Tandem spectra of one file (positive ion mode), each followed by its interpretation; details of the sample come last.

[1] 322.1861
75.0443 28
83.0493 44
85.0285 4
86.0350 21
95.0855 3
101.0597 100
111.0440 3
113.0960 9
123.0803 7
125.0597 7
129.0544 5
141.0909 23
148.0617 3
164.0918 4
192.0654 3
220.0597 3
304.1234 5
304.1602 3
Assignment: C14H28NO7+; most likely C14H24O7 as [M+NH4]+. No structure assigned. Confidence 0.94. RT 2.9 min.
Peaks: 75.0443 = C3H7O2+; 83.0493 = C5H7O+; 101.0597 = C5H9O2+; 113.0960 = C7H13O+; 125.0597 = C7H9O2+ loss of C7H19NO5; 129.0544 = C6H9O3+ loss of C8H19NO4; 141.0909 = C8H13O2+ loss of C6H15NO5

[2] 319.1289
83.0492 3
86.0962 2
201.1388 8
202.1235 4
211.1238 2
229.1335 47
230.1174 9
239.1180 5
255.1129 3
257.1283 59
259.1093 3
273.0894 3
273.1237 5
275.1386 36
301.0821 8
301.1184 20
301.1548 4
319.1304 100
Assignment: Ion formula C16H19N2O5+; adduct and structure open. Confidence 0.97. RT 2.9 min.
Peaks: 83.0492 = C5H7O+; 201.1388 = C13H17N2+ loss of C3H2O5; 202.1235 = C13H16NO+ loss of C3H3NO4; 229.1335 = C14H17N2O+ loss of C2H2O4; 230.1174 = C14H16NO2+ loss of C2H3NO3; 239.1180 = C15H15N2O+ loss of CH4O4; 255.1129 = C15H15N2O2+ loss of CH2O2 + H2O; 257.1283 = C15H17N2O2+ loss of CH2O3; 273.1237 = C15H17N2O3+ loss of CH2O2; 275.1386 = C15H19N2O3+ loss of CO2; 301.1184 = C16H17N2O4+ loss of H2O; 319.1304 = C16H19N2O5+ (precursor)

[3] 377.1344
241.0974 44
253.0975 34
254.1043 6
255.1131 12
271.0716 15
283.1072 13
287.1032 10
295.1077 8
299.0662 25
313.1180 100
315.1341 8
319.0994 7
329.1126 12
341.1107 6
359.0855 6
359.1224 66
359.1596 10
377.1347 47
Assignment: C18H21N2O7+; most likely C18H20N2O7 as [M+H]+. No structure assigned. Confidence 0.97. RT 2.9 min.
Peaks: 241.0974 = C14H13N2O2+ loss of C4H8O5; 253.0975 = C15H13N2O2+ loss of C3H8O5; 255.1131 = C15H15N2O2+ loss of C3H6O5; 271.0716 = C14H11N2O4+ loss of C4H10O3; 283.1072 = C16H15N2O3+ loss of C2H6O4; 287.1032 = C15H15N2O4+ loss of C3H6O3; 295.1077 = C17H15N2O3+ loss of CH6O4; 299.0662 = C15H11N2O5+ loss of C3H10O2; 313.1180 = C17H17N2O4+ loss of CH2O2 + H2O; 315.1341 = C17H19N2O4+ loss of CH2O3; 329.1126 = C17H17N2O5+ loss of CH4O2; 359.1224 = C18H19N2O6+ loss of H2O; 377.1347 = C18H21N2O7+ (precursor)

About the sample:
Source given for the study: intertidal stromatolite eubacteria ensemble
Mass spectrometer: Q Exactive
Site: S7
Material: pool water (dissolved organic matter)
Extract: methanol (100%)
Setting: stromatolite barrage pool
Method: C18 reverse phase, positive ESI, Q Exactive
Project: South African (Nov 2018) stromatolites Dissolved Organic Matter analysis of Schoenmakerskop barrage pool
